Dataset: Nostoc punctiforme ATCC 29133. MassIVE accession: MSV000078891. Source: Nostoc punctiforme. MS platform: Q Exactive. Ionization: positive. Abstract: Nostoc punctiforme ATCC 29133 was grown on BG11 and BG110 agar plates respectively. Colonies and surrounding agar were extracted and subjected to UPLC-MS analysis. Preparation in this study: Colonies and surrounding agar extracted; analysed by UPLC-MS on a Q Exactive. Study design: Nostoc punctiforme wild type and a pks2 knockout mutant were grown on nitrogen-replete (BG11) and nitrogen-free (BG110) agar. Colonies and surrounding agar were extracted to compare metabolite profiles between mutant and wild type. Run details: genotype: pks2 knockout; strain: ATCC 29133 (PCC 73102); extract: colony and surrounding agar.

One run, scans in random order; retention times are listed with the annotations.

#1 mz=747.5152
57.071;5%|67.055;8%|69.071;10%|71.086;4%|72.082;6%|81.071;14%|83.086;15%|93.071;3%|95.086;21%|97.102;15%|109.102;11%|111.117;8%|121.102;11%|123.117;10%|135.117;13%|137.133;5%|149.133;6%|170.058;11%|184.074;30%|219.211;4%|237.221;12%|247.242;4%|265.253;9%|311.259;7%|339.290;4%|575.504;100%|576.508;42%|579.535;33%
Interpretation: Ion C40H76O10P+, likely [M+H]+ of C40H75O10P; structure open. Likely class: Glycerophospholipids. Estimated probability 0.96. Elutes at 14.0 min.
Assigned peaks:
  579.535 C37H71O4+
  575.504 C37H67O4+
  311.259 C19H35O3+
  265.253 C18H33O+
  247.242 C18H31+
  237.221 C16H29O+
  219.211 C16H27+
  184.074 C9H12O4+•
  170.058 C8H10O4+•
  149.133 C11H17+
  137.133 C10H17+
  135.117 C10H15+
  123.117 C9H15+
  121.102 C9H13+
  111.117 C8H15+
  109.102 C8H13+
  97.102 C7H13+
  95.086 C7H11+
  83.086 C6H11+
  81.071 C6H9+
  69.071 C5H9+
  67.055 C5H7+
  57.071 C4H9+

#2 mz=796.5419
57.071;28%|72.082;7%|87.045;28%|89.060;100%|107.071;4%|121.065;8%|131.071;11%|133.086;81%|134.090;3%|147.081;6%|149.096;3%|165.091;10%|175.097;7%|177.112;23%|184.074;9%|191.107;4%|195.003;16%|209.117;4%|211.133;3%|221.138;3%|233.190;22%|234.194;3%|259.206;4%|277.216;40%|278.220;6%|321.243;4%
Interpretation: Ion C40H78NO14+, likely [M+NH4]+ of C40H74O14; structure open. Likely class: Benzene and substituted derivatives. Estimated probability 0.97. Elutes at 16.6 min.
Assigned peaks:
  277.216 C18H29O2+
  259.206 C18H27O+
  233.190 C16H25O+
  191.107 C12H15O2+
  177.112 C8H17O4+
  175.097 C8H15O4+
  165.091 C10H13O2+
  147.081 C10H11O+
  133.086 C6H13O3+
  131.071 C6H11O3+
  121.065 C8H9O+
  107.071 C4H11O3+
  89.060 C4H9O2+
  87.045 C4H7O2+
  57.071 C4H9+
Structure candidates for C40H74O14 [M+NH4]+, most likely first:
  Triton X-100.13, CC(C)(C)CC(C)(C)c1ccc(OCCOCCOCCOCCOCCOCCOCCOCCOCCOCCOCCOCCOCCO)cc1: 0.48
  CCCCCCCCc1ccc(OCCOCCOCCOCCOCCOCCOCCOCCOCCOCCOCCOCCOCCO)cc1: 0.15
  other: 0.37

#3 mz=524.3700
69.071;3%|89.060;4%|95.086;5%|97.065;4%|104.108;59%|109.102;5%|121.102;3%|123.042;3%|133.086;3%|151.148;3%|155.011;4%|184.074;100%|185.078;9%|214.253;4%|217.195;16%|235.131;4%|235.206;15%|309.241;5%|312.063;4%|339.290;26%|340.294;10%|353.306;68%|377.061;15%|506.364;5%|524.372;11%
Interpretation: [M+H]+ of LPC 18:0, C26H54NO7P (rule-based lipid annotation). Elutes at 11.9 min.
Assigned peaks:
  524.372 C26H55NO7P+ precursor
  506.364 C26H53NO6P+ loss of H2O
  353.306 C22H41O3+
  339.290 C21H39O3+
  235.206 C16H27O+
  217.195 C16H25+
  214.253 C14H32N+
  184.074 C5H15NO4P+
  109.102 C8H13+
  104.108 C5H14NO+
  95.086 C7H11+

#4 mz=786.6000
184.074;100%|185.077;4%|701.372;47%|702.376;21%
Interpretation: Fragments are those of a phosphatidylcholine. Mass fits PC 36:2, C44H84NO8P, as [M+H]+. Elutes at 14.6 min.
Assigned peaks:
  184.074 C5H15NO4P+

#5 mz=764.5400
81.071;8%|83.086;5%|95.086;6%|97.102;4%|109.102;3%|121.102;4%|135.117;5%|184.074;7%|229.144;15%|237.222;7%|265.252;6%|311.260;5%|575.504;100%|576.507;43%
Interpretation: Lipid: PG 34:2 (C40H75O10P, [M+NH4]+). Elutes at 13.1 min.
Assigned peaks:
  575.504 C37H67O4+
  311.260 C19H35O3+
  265.252 C18H33O+
  237.222 C16H29O+
  229.144 C12H21O4+
  135.117 C10H15+
  121.102 C9H13+
  95.086 C7H11+
  83.086 C6H11+
  81.071 C6H9+

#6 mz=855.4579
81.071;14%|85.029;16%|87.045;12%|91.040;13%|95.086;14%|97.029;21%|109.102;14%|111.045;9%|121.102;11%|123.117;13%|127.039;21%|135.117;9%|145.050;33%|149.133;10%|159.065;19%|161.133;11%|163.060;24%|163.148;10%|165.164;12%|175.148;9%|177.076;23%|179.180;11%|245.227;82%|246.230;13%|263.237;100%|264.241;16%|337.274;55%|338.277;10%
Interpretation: The ion is C40H71O19+. Another ion of the same compound would help confirm this. Estimated probability 0.91. Elutes at 13.7 min.
Assigned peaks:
  337.274 C21H37O3+
  263.237 C18H31O+
  245.227 C18H29+
  179.180 C13H23+
  177.076 C7H13O5+
  175.148 C13H19+
  165.164 C12H21+
  163.148 C12H19+
  163.060 C6H11O5+
  161.133 C12H17+
  159.065 C7H11O4+
  149.133 C11H17+
  145.050 C6H9O4+
  135.117 C10H15+
  127.039 C6H7O3+
  123.117 C9H15+
  121.102 C9H13+
  111.045 C6H7O2+
  109.102 C8H13+
  97.029 C5H5O2+
  95.086 C7H11+
  91.040 C3H7O3+
  87.045 C4H7O2+
  85.029 C4H5O2+
  81.071 C6H9+

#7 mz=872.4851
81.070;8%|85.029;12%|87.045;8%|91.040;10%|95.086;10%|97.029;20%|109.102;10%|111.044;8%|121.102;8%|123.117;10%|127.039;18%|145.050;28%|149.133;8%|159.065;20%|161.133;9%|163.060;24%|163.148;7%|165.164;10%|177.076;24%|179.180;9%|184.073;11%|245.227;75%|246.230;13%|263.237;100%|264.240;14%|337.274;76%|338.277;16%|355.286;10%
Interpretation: Ion C40H74NO19+, likely [M+NH4]+ of C40H70O19; structure open. Estimated probability 0.93. Elutes at 13.4 min.
Assigned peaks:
  355.286 C21H39O4+
  337.274 C21H37O3+
  263.237 C18H31O+
  245.227 C18H29+
  184.073 C9H12O4+•
  179.180 C13H23+
  177.076 C7H13O5+
  165.164 C12H21+
  163.148 C12H19+
  163.060 C6H11O5+
  161.133 C12H17+
  159.065 C7H11O4+
  149.133 C11H17+
  145.050 C6H9O4+
  127.039 C6H7O3+
  123.117 C9H15+
  121.102 C9H13+
  111.044 C6H7O2+
  109.102 C8H13+
  97.029 C5H5O2+
  95.086 C7H11+
  91.040 C3H7O3+
  87.045 C4H7O2+
  85.029 C4H5O2+
  81.070 C6H9+

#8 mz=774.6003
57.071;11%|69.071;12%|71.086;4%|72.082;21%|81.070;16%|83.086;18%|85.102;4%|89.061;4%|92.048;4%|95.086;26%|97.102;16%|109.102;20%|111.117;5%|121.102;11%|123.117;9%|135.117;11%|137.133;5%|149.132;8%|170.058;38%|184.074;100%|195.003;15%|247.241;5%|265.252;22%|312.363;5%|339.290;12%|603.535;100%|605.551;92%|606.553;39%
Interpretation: [M+H]+ of PC 35:1, C43H84NO8P (rule-based lipid annotation). Only the total of carbons and double bonds is known. Elutes at 15.3 min.
Assigned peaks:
  605.551 C39H73O4+
  603.535 C39H71O4+
  339.290 C21H39O3+
  312.363 C21H46N+
  184.074 C5H15NO4P+
  170.058 C4H13NO4P+
  149.132 C11H17+
  137.133 C10H17+
  135.117 C10H15+
  123.117 C9H15+
  121.102 C9H13+
  111.117 C8H15+
  109.102 C8H13+
  97.102 C7H13+
  95.086 C7H11+
  85.102 C6H13+
  83.086 C6H11+
  81.070 C6H9+
  72.082 C4H10N+
  71.086 C5H11+
  69.071 C5H9+
  57.071 C4H9+

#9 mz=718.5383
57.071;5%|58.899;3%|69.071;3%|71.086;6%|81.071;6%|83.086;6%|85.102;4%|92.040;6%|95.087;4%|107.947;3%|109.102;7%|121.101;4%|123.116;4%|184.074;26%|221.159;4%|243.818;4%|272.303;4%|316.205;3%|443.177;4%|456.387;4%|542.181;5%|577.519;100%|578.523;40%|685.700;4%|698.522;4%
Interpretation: The ion is C39H77NO8P+. Likely class: Glycerophospholipids. Estimated probability 1.00. Elutes at 12.4 min.
Assigned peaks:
  577.519 C37H69O4+
  184.074 C5H15NO4P+
  109.102 C8H13+
  85.102 C6H13+
  83.086 C6H11+
  81.071 C6H9+
  71.086 C5H11+
  57.071 C4H9+

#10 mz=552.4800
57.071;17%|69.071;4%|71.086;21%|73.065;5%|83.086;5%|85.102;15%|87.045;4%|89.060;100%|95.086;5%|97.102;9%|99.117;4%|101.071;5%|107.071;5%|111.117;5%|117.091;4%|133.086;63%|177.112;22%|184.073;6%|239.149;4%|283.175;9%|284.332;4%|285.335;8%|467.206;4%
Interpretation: Ion C30H66NO7+, likely [M+NH4]+ of C30H62O7; structure open. Likely class: Organooxygen compounds. Estimated probability 0.97. Elutes at 16.4 min.
Assigned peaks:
  284.332 C19H42N+
  283.175 C12H27O7+
  117.091 C6H13O2+
  111.117 C8H15+
  107.071 C4H11O3+
  99.117 C7H15+
  97.102 C7H13+
  95.086 C7H11+
  85.102 C6H13+
  83.086 C6H11+
  73.065 C4H9O+
  71.086 C5H11+
  57.071 C4H9+
Structure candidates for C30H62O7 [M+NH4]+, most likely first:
  CCCCCCCCCCCCCCCCCCOCCOCCOCCOCCOCCOCCO: 0.30
  other: 0.70

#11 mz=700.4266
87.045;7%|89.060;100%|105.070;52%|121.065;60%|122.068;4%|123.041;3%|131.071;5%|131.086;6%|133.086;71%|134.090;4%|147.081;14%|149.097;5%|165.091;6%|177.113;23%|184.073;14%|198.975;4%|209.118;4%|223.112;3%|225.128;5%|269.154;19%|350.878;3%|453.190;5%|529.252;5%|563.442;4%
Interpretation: Ion C36H62NO12+, likely [M+NH4]+ of C36H58O12; structure open. Estimated probability 0.94. Elutes at 14.1 min.
Assigned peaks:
  269.154 C18H21O2+
  225.128 C16H17O+
  209.118 C12H17O3+
  184.073 C9H12O4+•
  177.113 C8H17O4+
  165.091 C10H13O2+
  149.097 C10H13O+
  147.081 C10H11O+
  133.086 C6H13O3+
  131.086 C10H11+
  131.071 C6H11O3+
  121.065 C8H9O+
  105.070 C8H9+
  89.060 C4H9O2+
  87.045 C4H7O2+

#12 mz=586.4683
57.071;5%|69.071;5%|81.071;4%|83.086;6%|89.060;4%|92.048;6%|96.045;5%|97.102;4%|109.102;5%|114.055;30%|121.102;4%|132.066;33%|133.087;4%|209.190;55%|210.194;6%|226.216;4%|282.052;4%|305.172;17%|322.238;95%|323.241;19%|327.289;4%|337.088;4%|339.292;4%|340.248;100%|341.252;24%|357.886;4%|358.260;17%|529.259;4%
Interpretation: Ion C33H64NO7+, likely [M+H]+ of C33H63NO7; structure open. Estimated probability 0.97. Elutes at 13.3 min.
Assigned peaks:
  358.260 C19H36NO5+
  340.248 C19H34NO4+
  339.292 C21H39O3+
  327.289 C20H39O3+
  322.238 C19H32NO3+
  209.190 C14H25O+
  132.066 C5H10NO3+
  114.055 C5H8NO2+
  109.102 C8H13+
  97.102 C7H13+
  96.045 C5H6NO+
  83.086 C6H11+
  81.071 C6H9+
  69.071 C5H9+
  57.071 C4H9+

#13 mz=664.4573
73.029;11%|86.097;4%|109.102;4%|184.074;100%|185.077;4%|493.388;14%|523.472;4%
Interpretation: Ion C34H67NO9P+, likely [M+H]+ of C34H66NO9P; structure open. Likely class: Glycerophospholipids. Estimated probability 0.96. Elutes at 14.9 min.
Assigned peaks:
  493.388 C30H53O5+
  184.074 C5H15NO4P+
  109.102 C8H13+
  73.029 C3H5O2+

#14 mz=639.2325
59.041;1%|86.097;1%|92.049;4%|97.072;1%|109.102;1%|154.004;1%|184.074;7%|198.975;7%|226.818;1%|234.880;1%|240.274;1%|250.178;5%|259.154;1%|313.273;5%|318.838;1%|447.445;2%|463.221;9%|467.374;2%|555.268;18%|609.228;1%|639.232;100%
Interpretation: C34H37F2N2O6S+ fits the precursor and fragments; [M+H]+ of C34H36F2N2O6S. Structure not assigned. Elutes at 12.4 min.
Assigned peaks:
  639.232 C34H37F2N2O6S+ precursor
  609.228 C33H35F2N2O5S+ loss of CH2O
  109.102 C8H13+
  92.049 C6H6N+
  86.097 C5H12N+
